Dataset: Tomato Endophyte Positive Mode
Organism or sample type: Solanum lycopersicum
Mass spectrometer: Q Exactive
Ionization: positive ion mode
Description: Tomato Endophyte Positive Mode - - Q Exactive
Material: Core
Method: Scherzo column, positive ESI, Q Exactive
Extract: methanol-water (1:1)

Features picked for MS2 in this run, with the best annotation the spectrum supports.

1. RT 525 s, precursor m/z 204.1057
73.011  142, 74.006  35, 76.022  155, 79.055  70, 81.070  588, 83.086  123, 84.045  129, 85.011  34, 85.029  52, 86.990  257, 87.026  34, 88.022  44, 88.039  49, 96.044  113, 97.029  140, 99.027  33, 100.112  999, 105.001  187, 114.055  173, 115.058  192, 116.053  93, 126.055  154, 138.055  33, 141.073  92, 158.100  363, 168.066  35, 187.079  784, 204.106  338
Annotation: Likely formula C9H17NO2S ([M+H]+, ion C9H18NO2S+). Estimated probability 0.96.
Fragment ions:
204.106 = C9H18NO2S+ (precursor)
187.079 = C9H15O2S+
158.100 = C8H16NS+
141.073 = C8H13S+
126.055 = C6H8NO2+
116.053 = C5H10NS+
115.058 = C6H11S+
114.055 = C5H8NO2+
105.001 = C3H5O2S+
100.112 = C6H14N+
97.029 = C5H5O2+
96.044 = C5H6NO+
88.039 = C3H6NO2+
88.022 = C3H6NS+
86.990 = C3H3OS+
85.029 = C4H5O2+
84.045 = C4H6NO+
83.086 = C6H11+
81.070 = C6H9+
79.055 = C6H7+
76.022 = C2H6NS+
73.011 = C3H5S+
Candidates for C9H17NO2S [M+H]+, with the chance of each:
2-pentyl-1,3-thiazolidine-4-carboxylic acid, CCCCCC1NC(C(=O)O)CS1 27%
2-pentan-2-yl-1,3-thiazolidine-4-carboxylic acid, CCCC(C)C1NC(C(=O)O)CS1 12%
CC(C)CCC1NC(C(=O)O)CS1 (in silico) 4%
CCC(C)CC1NC(C(=O)O)CS1 (in silico) 3%
other 54%

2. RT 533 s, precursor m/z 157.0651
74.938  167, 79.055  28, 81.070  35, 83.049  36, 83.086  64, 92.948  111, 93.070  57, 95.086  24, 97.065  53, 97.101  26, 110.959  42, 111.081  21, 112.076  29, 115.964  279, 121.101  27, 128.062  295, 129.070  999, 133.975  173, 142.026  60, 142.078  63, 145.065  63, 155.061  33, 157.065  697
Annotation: The ion is C11H9O+. Estimated probability 0.97.
Fragment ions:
157.065 = C11H9O+ (precursor)
129.070 = C10H9+
128.062 = C10H8+•
Candidates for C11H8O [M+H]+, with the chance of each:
1-Naphthaldehyde, O=Cc1cccc2ccccc12 18%
2-Naphthaldehyde, O=Cc1ccc2ccccc2c1 15%
other 67%

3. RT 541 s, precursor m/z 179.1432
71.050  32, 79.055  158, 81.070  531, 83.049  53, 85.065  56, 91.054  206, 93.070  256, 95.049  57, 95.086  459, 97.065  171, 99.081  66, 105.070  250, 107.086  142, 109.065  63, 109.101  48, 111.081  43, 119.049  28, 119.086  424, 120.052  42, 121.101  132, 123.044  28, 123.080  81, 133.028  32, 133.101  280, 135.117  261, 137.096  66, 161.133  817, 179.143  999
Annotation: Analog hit: 10-Hydroxydecanoic acid | O=C(O)CCCCCCCCCO | [M+H-2H2O]+ | delta +26.0157 | +C2H2. 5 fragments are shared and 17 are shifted. Ion formula C12H19O+. Suggests C2H2 more (two carbons and a double bond). Treat the relationship as a lead only.
Fragment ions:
179.143 = C12H19O+ (precursor)
161.133 = C12H17+
137.096 = C9H13O+
135.117 = C10H15+
133.101 = C10H13+
123.080 = C8H11O+
121.101 = C9H13+
119.086 = C9H11+
111.081 = C7H11O+
109.101 = C8H13+
109.065 = C7H9O+
107.086 = C8H11+
105.070 = C8H9+
97.065 = C6H9O+
95.086 = C7H11+
95.049 = C6H7O+
93.070 = C7H9+
91.054 = C7H7+
85.065 = C5H9O+
83.049 = C5H7O+
81.070 = C6H9+
79.055 = C6H7+
71.050 = C4H7O+

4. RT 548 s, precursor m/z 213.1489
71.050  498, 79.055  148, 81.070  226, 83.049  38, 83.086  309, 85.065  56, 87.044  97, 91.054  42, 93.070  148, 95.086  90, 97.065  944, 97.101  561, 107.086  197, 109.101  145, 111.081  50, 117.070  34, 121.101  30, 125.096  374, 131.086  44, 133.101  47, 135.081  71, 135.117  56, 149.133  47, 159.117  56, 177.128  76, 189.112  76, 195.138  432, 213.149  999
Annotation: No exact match. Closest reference: 12-Hydroxy lauric acid, O=C(O)CCCCCCCCCCCO ([M+H-2H2O]+ 181.1587), shifted by +31.9898 (+O2). 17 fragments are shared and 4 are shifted. That gives C12H21O3+. The formula is firmer than the structure.
Fragment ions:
213.149 = C12H21O3+ (precursor)
195.138 = C12H19O2+
135.117 = C10H15+
125.096 = C8H13O+
121.101 = C9H13+
111.081 = C7H11O+
109.101 = C8H13+
107.086 = C8H11+
97.101 = C7H13+
97.065 = C6H9O+
95.086 = C7H11+
93.070 = C7H9+
91.054 = C7H7+
87.044 = C4H7O2+
85.065 = C5H9O+
83.086 = C6H11+
83.049 = C5H7O+
81.070 = C6H9+
79.055 = C6H7+
71.050 = C4H7O+

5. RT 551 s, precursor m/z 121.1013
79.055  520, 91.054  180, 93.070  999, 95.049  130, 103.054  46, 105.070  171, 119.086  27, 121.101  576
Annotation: The ion is C9H13+. Estimated probability 1.00.
Fragment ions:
121.101 = C9H13+ (precursor)
105.070 = C8H9+
93.070 = C7H9+
91.054 = C7H7+
79.055 = C6H7+

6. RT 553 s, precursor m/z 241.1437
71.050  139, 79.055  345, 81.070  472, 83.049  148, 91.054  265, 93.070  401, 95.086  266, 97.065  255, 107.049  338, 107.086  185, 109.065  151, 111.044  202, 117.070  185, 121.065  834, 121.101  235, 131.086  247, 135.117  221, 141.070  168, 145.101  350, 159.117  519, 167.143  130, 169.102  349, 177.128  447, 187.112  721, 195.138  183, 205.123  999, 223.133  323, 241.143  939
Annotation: Likely formula C13H20O4 ([M+H]+, ion C13H21O4+). Estimated probability 0.80.
Fragment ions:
241.143 = C13H21O4+ (precursor)
223.133 = C13H19O3+
205.123 = C13H17O2+
195.138 = C12H19O2+
187.112 = C13H15O+
177.128 = C12H17O+
169.102 = C13H13+
167.143 = C11H19O+
159.117 = C12H15+
145.101 = C11H13+
141.070 = C11H9+
135.117 = C10H15+
131.086 = C10H11+
121.101 = C9H13+
121.065 = C8H9O+
117.070 = C9H9+
111.044 = C6H7O2+
109.065 = C7H9O+
107.086 = C8H11+
107.049 = C7H7O+
97.065 = C6H9O+
95.086 = C7H11+
93.070 = C7H9+
91.054 = C7H7+
83.049 = C5H7O+
81.070 = C6H9+
79.055 = C6H7+
71.050 = C4H7O+

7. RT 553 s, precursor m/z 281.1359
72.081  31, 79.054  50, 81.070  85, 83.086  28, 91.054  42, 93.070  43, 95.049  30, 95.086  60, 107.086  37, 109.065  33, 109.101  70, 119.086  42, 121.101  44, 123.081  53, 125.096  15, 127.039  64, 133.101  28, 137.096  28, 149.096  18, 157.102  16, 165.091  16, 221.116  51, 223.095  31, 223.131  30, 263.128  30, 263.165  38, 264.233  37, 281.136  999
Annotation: The ion is C13H22NaO5+. Another ion of the same compound would help confirm this. Estimated probability 0.98.
Fragment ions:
281.136 = C13H22NaO5+ (precursor)
223.131 = C11H20NaO3+
223.095 = C10H16NaO4+
221.116 = C13H17O3+
165.091 = C10H13O2+
157.102 = C12H13+
149.096 = C10H13O+
137.096 = C9H13O+
133.101 = C10H13+
127.039 = C6H7O3+
125.096 = C8H13O+
123.081 = C8H11O+
121.101 = C9H13+
119.086 = C9H11+
109.101 = C8H13+
109.065 = C7H9O+
107.086 = C8H11+
95.086 = C7H11+
95.049 = C6H7O+
93.070 = C7H9+
91.054 = C7H7+
83.086 = C6H11+
81.070 = C6H9+
79.054 = C6H7+

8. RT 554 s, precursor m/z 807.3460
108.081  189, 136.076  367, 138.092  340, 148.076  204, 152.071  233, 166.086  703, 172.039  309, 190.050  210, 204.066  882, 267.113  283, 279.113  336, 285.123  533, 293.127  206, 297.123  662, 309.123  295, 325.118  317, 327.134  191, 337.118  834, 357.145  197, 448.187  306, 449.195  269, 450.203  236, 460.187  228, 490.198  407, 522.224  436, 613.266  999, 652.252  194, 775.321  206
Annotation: Likely formula C41H50N4O13 ([M+H]+, ion C41H51N4O13+). Estimated probability 0.98.
Fragment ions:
775.321 = C40H47N4O12+
652.252 = C33H38N3O11+
522.224 = C28H32N3O7+
490.198 = C27H28N3O6+
460.187 = C26H26N3O5+
450.203 = C25H28N3O5+
448.187 = C25H26N3O5+
357.145 = C19H21N2O5+
337.118 = C19H17N2O4+
327.134 = C18H19N2O4+
325.118 = C18H17N2O4+
309.123 = C18H17N2O3+
297.123 = C17H17N2O3+
293.127 = C15H19NO5+•
285.123 = C16H17N2O3+
279.113 = C17H15N2O2+
267.113 = C16H15N2O2+
204.066 = C11H10NO3+
190.050 = C10H8NO3+
172.039 = C10H6NO2+
166.086 = C9H12NO2+
152.071 = C8H10NO2+
148.076 = C9H10NO+
138.092 = C8H12NO+
136.076 = C8H10NO+
108.081 = C7H10N+
Candidates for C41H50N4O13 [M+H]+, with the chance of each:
C=CC1=C(C)C(Cc2[nH]c(C3c4[nH]c(Cc5[nH]c(C=O)c(C)c5CCOC5OC(CO)C(O)C(O)C5O)c(C)c4C(=O)C3C(=O)OC)c(CCC(=O)O)c2C)NC1=O 47%
other 53%

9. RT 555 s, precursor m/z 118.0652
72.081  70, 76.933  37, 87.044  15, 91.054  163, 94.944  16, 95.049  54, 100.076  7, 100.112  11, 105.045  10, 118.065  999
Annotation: The ion is C8H8N+. Estimated probability 1.00.
Fragment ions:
118.065 = C8H8N+ (precursor)
91.054 = C7H7+

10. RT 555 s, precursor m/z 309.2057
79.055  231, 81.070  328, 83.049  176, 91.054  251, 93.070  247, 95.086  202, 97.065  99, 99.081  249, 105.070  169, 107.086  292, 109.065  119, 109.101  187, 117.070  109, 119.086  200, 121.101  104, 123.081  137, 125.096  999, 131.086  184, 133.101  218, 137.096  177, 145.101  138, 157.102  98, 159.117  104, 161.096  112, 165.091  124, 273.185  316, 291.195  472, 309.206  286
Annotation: Level 3: related to the [M+H]+ ion of 8-[3-oxo-2-[(E)-pent-2-enyl]cyclopenten-1-yl]octanoic acid, CCC=CCC1=C(CCCCCCCC(=O)O)CCC1=O, with +O (+15.9949 Da). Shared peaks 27, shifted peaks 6. That gives C18H28O4 ([M+H]+). The scaffold is a hypothesis.
Fragment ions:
309.206 = C18H29O4+ (precursor)
291.195 = C18H27O3+
273.185 = C18H25O2+
165.091 = C10H13O2+
161.096 = C11H13O+
159.117 = C12H15+
157.102 = C12H13+
145.101 = C11H13+
137.096 = C9H13O+
133.101 = C10H13+
131.086 = C10H11+
125.096 = C8H13O+
123.081 = C8H11O+
121.101 = C9H13+
119.086 = C9H11+
117.070 = C9H9+
109.101 = C8H13+
109.065 = C7H9O+
107.086 = C8H11+
105.070 = C8H9+
97.065 = C6H9O+
95.086 = C7H11+
93.070 = C7H9+
91.054 = C7H7+
81.070 = C6H9+
79.055 = C6H7+

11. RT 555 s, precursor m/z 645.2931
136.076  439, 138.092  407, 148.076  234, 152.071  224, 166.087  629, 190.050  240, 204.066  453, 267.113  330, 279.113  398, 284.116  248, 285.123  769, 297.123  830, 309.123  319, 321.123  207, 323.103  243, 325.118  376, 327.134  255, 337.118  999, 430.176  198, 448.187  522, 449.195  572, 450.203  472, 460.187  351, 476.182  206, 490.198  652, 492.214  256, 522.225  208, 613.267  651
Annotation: Likely formula C35H40N4O8 ([M+H]+, ion C35H41N4O8+). Estimated probability 0.99.
Fragment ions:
613.267 = C34H37N4O7+
522.225 = C28H32N3O7+
492.214 = C27H30N3O6+
490.198 = C27H28N3O6+
476.182 = C26H26N3O6+
460.187 = C26H26N3O5+
450.203 = C25H28N3O5+
448.187 = C25H26N3O5+
430.176 = C25H24N3O4+
337.118 = C19H17N2O4+
327.134 = C18H19N2O4+
325.118 = C18H17N2O4+
323.103 = C18H15N2O4+
321.123 = C19H17N2O3+
309.123 = C18H17N2O3+
297.123 = C17H17N2O3+
285.123 = C16H17N2O3+
284.116 = C16H16N2O3+•
279.113 = C17H15N2O2+
267.113 = C16H15N2O2+
204.066 = C11H10NO3+
190.050 = C10H8NO3+
166.087 = C9H12NO2+
152.071 = C8H10NO2+
148.076 = C9H10NO+
138.092 = C8H12NO+
136.076 = C8H10NO+
Candidates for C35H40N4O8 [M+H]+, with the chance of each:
C=CC1=C(C)C(Cc2[nH]c(C3c4[nH]c(Cc5[nH]c(C=O)c(C)c5CCO)c(C)c4C(=O)C3C(=O)OC)c(CCC(=O)O)c2C)NC1=O 30%
other 70%

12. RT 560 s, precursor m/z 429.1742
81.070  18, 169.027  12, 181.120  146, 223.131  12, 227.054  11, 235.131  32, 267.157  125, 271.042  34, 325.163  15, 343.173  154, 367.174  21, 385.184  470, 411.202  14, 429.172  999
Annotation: Likely formula C18H30O10 ([M+Na]+, ion C18H30NaO10+). Estimated probability 0.96.
Fragment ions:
429.172 = C18H30NaO10+ (precursor)
385.184 = C17H30NaO8+
367.174 = C17H28NaO7+
343.173 = C15H28NaO7+
271.042 = C9H12NaO8+
267.157 = C13H24NaO4+
235.131 = C12H20NaO3+
181.120 = C9H18NaO2+
